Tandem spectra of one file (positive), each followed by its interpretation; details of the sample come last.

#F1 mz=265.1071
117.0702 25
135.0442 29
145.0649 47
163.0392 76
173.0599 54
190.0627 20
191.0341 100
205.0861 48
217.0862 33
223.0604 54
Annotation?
The ion is C14H17O5+. Confidence 0.99. Collision energy 27.5.
Peak assignments: 223.0604 C11H11O5+ (loss of C3H6); 217.0862 C13H13O3+ (loss of CH4O2); 205.0861 C12H13O3+ (loss of C2H4O2); 191.0341 C10H7O4+ (loss of C4H10O); 190.0627 C11H10O3+•; 173.0599 C11H9O2+ (loss of C3H8O3); 163.0392 C9H7O3+ (loss of C5H10O2); 145.0649 C10H9O+ (loss of C4H8O4); 135.0442 C8H7O2+ (loss of C6H10O3); 117.0702 C9H9+ (loss of C5H8O5)

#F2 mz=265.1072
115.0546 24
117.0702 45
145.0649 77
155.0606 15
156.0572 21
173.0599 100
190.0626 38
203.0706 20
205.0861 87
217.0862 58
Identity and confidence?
The ion is C14H17O5+. Confidence 1.00. Collision energy 27.5.
Peak assignments: 217.0862 C13H13O3+ (loss of CH4O2); 205.0861 C12H13O3+ (loss of C2H4O2); 203.0706 C12H11O3+ (loss of C2H6O2); 190.0626 C11H10O3+•; 173.0599 C11H9O2+ (loss of C3H8O3); 156.0572 C11H8O+•; 145.0649 C10H9O+ (loss of C4H8O4); 117.0702 C9H9+ (loss of C5H8O5); 115.0546 C9H7+ (loss of C5H10O5)

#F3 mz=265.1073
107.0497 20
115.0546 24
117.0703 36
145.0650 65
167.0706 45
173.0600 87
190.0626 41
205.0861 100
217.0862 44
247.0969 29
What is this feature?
The ion is C14H17O5+. Confidence 1.00. Collision energy 27.5.
Peak assignments: 247.0969 C14H15O4+ (loss of H2O); 217.0862 C13H13O3+ (loss of CH4O2); 205.0861 C12H13O3+ (loss of C2H4O2); 190.0626 C11H10O3+•; 173.0600 C11H9O2+ (loss of C3H8O3); 167.0706 C9H11O3+ (loss of C5H6O2); 145.0650 C10H9O+ (loss of C4H8O4); 117.0703 C9H9+ (loss of C5H8O5); 115.0546 C9H7+ (loss of C5H10O5); 107.0497 C7H7O+ (loss of C7H10O4)

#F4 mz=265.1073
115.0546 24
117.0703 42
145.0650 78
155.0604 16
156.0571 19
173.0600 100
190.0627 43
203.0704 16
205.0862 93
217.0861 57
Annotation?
The ion is C14H17O5+. Confidence 1.00. Collision energy 27.5.
Peak assignments: 217.0861 C13H13O3+ (loss of CH4O2); 205.0862 C12H13O3+ (loss of C2H4O2); 203.0704 C12H11O3+ (loss of C2H6O2); 190.0627 C11H10O3+•; 173.0600 C11H9O2+ (loss of C3H8O3); 156.0571 C11H8O+•; 145.0650 C10H9O+ (loss of C4H8O4); 117.0703 C9H9+ (loss of C5H8O5); 115.0546 C9H7+ (loss of C5H10O5)

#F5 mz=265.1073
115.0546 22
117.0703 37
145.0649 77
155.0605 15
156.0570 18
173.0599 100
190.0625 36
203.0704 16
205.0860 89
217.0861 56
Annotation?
The ion is C14H17O5+. Confidence 1.00. Collision energy 27.5.
Peak assignments: 217.0861 C13H13O3+ (loss of CH4O2); 205.0860 C12H13O3+ (loss of C2H4O2); 203.0704 C12H11O3+ (loss of C2H6O2); 190.0625 C11H10O3+•; 173.0599 C11H9O2+ (loss of C3H8O3); 156.0570 C11H8O+•; 145.0649 C10H9O+ (loss of C4H8O4); 117.0703 C9H9+ (loss of C5H8O5); 115.0546 C9H7+ (loss of C5H10O5)

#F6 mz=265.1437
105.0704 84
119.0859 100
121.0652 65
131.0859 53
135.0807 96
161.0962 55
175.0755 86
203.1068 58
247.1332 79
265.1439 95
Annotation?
The ion is C15H21O4+. Confidence 1.00. Collision energy 27.5.
Peak assignments: 265.1439 C15H21O4+ (precursor); 247.1332 C15H19O3+ (loss of H2O); 203.1068 C13H15O2+ (loss of C2H6O2); 175.0755 C11H11O2+ (loss of C4H10O2); 161.0962 C11H13O+ (loss of C4H8O3); 135.0807 C9H11O+ (loss of C6H10O3); 131.0859 C10H11+ (loss of C5H10O4); 121.0652 C8H9O+ (loss of C7H12O3); 119.0859 C9H11+ (loss of C6H10O4); 105.0704 C8H9+ (loss of C7H12O4)

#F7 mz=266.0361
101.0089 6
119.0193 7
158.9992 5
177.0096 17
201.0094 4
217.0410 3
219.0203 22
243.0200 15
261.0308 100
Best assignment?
No annotation. Collision energy 27.5.

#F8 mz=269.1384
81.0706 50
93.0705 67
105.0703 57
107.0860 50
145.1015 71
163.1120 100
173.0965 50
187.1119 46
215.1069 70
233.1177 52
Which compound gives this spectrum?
Ion C14H21O5+, likely [M+H]+ of C14H20O5; structure open. Confidence 0.71. Collision energy 27.5.
Peak assignments: 233.1177 C14H17O3+ (loss of 2 H2O); 215.1069 C14H15O2+ (loss of 3 H2O); 187.1119 C13H15O+ (loss of CH6O4); 173.0965 C12H13O+ (loss of C2H8O4); 163.1120 C11H15O+ (loss of C3H6O4); 145.1015 C11H13+ (loss of C3H8O5); 107.0860 C8H11+ (loss of C6H10O5); 105.0703 C8H9+ (loss of C6H12O5); 93.0705 C7H9+ (loss of C7H12O5); 81.0706 C6H9+ (loss of C8H12O5)

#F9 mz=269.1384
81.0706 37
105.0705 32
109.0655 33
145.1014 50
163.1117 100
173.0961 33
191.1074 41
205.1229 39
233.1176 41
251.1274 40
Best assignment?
The ion is C14H21O5+. Confidence 1.00. Collision energy 27.5.
Peak assignments: 251.1274 C14H19O4+ (loss of H2O); 233.1176 C14H17O3+ (loss of 2 H2O); 205.1229 C13H17O2+ (loss of CH2O2 + H2O); 191.1074 C12H15O2+ (loss of C2H6O3); 173.0961 C12H13O+ (loss of C2H8O4); 163.1117 C11H15O+ (loss of C3H6O4); 145.1014 C11H13+ (loss of C3H8O5); 109.0655 C7H9O+ (loss of C7H12O4); 105.0705 C8H9+ (loss of C6H12O5); 81.0706 C6H9+ (loss of C8H12O5)

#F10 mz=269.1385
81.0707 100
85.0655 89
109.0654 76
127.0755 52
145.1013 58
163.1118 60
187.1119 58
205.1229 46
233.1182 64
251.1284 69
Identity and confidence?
The ion is C14H21O5+. Confidence 1.00. Collision energy 27.5.
Peak assignments: 251.1284 C14H19O4+ (loss of H2O); 233.1182 C14H17O3+ (loss of 2 H2O); 205.1229 C13H17O2+ (loss of CH2O2 + H2O); 187.1119 C13H15O+ (loss of CH6O4); 163.1118 C11H15O+ (loss of C3H6O4); 145.1013 C11H13+ (loss of C3H8O5); 127.0755 C7H11O2+ (loss of C7H10O3); 109.0654 C7H9O+ (loss of C7H12O4); 85.0655 C5H9O+ (loss of C9H12O4); 81.0707 C6H9+ (loss of C8H12O5)

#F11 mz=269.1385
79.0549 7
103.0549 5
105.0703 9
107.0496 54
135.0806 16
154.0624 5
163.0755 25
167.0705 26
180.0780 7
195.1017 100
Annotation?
Ion C14H21O5+, likely [M+H]+ of C14H20O5; structure open. Confidence 0.99. Collision energy 27.5.
Peak assignments: 195.1017 C11H15O3+ (loss of C3H6O2); 167.0705 C9H11O3+ (loss of C5H10O2); 163.0755 C10H11O2+ (loss of C4H10O3); 135.0806 C9H11O+ (loss of C5H10O4); 107.0496 C7H7O+ (loss of C7H14O4); 105.0703 C8H9+ (loss of C6H12O5); 103.0549 C8H7+ (loss of C6H14O5); 79.0549 C6H7+ (loss of C8H14O5)

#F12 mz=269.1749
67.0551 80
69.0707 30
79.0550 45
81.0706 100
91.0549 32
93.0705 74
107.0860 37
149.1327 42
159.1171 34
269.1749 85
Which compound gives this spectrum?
The ion is C15H25O4+. Confidence 1.00. Collision energy 27.5.
Peak assignments: 269.1749 C15H25O4+ (precursor); 159.1171 C12H15+ (loss of C3H10O4); 149.1327 C11H17+ (loss of C4H8O4); 107.0860 C8H11+ (loss of C7H14O4); 93.0705 C7H9+ (loss of C8H16O4); 91.0549 C7H7+ (loss of C8H18O4); 81.0706 C6H9+ (loss of C9H16O4); 79.0550 C6H7+ (loss of C9H18O4); 69.0707 C5H9+; 67.0551 C5H7+

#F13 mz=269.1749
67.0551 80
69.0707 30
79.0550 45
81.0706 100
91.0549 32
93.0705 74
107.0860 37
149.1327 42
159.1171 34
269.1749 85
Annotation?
The ion is C15H25O4+. Confidence 1.00. Collision energy 27.5.
Peak assignments: 269.1749 C15H25O4+ (precursor); 159.1171 C12H15+ (loss of C3H10O4); 149.1327 C11H17+ (loss of C4H8O4); 107.0860 C8H11+ (loss of C7H14O4); 93.0705 C7H9+ (loss of C8H16O4); 91.0549 C7H7+ (loss of C8H18O4); 81.0706 C6H9+ (loss of C9H16O4); 79.0550 C6H7+ (loss of C9H18O4); 69.0707 C5H9+; 67.0551 C5H7+

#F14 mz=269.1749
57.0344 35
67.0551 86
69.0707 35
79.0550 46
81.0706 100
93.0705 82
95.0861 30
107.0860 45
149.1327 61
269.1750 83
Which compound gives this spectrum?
The ion is C15H25O4+. Confidence 1.00. Collision energy 27.5.
Peak assignments: 269.1750 C15H25O4+ (precursor); 149.1327 C11H17+ (loss of C4H8O4); 107.0860 C8H11+ (loss of C7H14O4); 95.0861 C7H11+ (loss of C8H14O4); 93.0705 C7H9+ (loss of C8H16O4); 81.0706 C6H9+ (loss of C9H16O4); 79.0550 C6H7+ (loss of C9H18O4); 69.0707 C5H9+; 67.0551 C5H7+; 57.0344 C3H5O+

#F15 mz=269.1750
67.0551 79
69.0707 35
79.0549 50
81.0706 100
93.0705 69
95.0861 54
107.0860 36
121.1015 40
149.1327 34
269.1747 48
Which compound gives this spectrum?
The ion is C15H25O4+. Confidence 1.00. Collision energy 27.5.
Peak assignments: 269.1747 C15H25O4+ (precursor); 149.1327 C11H17+ (loss of C4H8O4); 121.1015 C9H13+ (loss of C6H12O4); 107.0860 C8H11+ (loss of C7H14O4); 95.0861 C7H11+ (loss of C8H14O4); 93.0705 C7H9+ (loss of C8H16O4); 81.0706 C6H9+ (loss of C9H16O4); 79.0549 C6H7+ (loss of C9H18O4); 69.0707 C5H9+; 67.0551 C5H7+

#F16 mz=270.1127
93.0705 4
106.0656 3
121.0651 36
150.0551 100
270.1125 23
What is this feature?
Ion C16H16NO3+, likely [M+H]+ of C16H15NO3; structure open. Confidence 0.71. Collision energy 27.5.
Peak assignments: 270.1125 C16H16NO3+ (precursor); 150.0551 C8H8NO2+ (loss of C8H8O); 121.0651 C8H9O+ (loss of C8H7NO2); 93.0705 C7H9+ (loss of C9H7NO3)

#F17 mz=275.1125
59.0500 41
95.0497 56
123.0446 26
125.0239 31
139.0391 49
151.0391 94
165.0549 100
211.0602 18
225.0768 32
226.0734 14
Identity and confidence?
Ion C12H19O7+, likely [M+H]+ of C12H18O7; structure open. Likely class: Prenol lipids. Confidence 0.97. Collision energy 27.5.
Peak assignments: 225.0768 C11H13O5+ (loss of CH6O2); 211.0602 C10H11O5+ (loss of C2H8O2); 165.0549 C9H9O3+ (loss of C3H10O4); 151.0391 C8H7O3+ (loss of C4H12O4); 139.0391 C7H7O3+ (loss of C5H12O4); 125.0239 C6H5O3+ (loss of C6H14O4); 123.0446 C7H7O2+ (loss of C5H12O5); 95.0497 C6H7O+ (loss of C6H12O6); 59.0500 C3H7O+

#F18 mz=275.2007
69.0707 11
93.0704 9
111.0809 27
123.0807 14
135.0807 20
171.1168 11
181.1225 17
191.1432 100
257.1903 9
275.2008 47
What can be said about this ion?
The ion is C18H27O2+. Confidence 1.00. Collision energy 27.5.
Peak assignments: 275.2008 C18H27O2+ (precursor); 257.1903 C18H25O+ (loss of H2O); 191.1432 C13H19O+ (loss of C5H8O); 181.1225 C11H17O2+ (loss of C7H10); 171.1168 C13H15+ (loss of C5H12O2); 135.0807 C9H11O+ (loss of C9H16O); 123.0807 C8H11O+ (loss of C10H16O); 111.0809 C7H11O+ (loss of C11H16O); 93.0704 C7H9+ (loss of C11H18O2); 69.0707 C5H9+

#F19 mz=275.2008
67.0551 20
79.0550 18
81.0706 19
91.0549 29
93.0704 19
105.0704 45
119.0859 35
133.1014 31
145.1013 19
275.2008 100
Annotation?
The ion is C18H27O2+. Likely class: Fatty Acyls. Confidence 1.00. Collision energy 27.5.
Peak assignments: 275.2008 C18H27O2+ (precursor); 145.1013 C11H13+ (loss of C7H14O2); 133.1014 C10H13+ (loss of C8H14O2); 119.0859 C9H11+ (loss of C9H16O2); 105.0704 C8H9+ (loss of C10H18O2); 93.0704 C7H9+ (loss of C11H18O2); 91.0549 C7H7+ (loss of C11H20O2); 81.0706 C6H9+ (loss of C12H18O2); 79.0550 C6H7+ (loss of C12H20O2); 67.0551 C5H7+

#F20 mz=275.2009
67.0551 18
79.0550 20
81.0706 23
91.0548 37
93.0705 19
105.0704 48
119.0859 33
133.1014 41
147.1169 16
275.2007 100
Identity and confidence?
The ion is C18H27O2+. Confidence 1.00. Collision energy 27.5.
Peak assignments: 275.2007 C18H27O2+ (precursor); 147.1169 C11H15+ (loss of C7H12O2); 133.1014 C10H13+ (loss of C8H14O2); 119.0859 C9H11+ (loss of C9H16O2); 105.0704 C8H9+ (loss of C10H18O2); 93.0705 C7H9+ (loss of C11H18O2); 91.0548 C7H7+ (loss of C11H20O2); 81.0706 C6H9+ (loss of C12H18O2); 79.0550 C6H7+ (loss of C12H20O2); 67.0551 C5H7+

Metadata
Species named by the depositors: Osmanthus fragrans
Mass spectrometer: Q Exactive
Study: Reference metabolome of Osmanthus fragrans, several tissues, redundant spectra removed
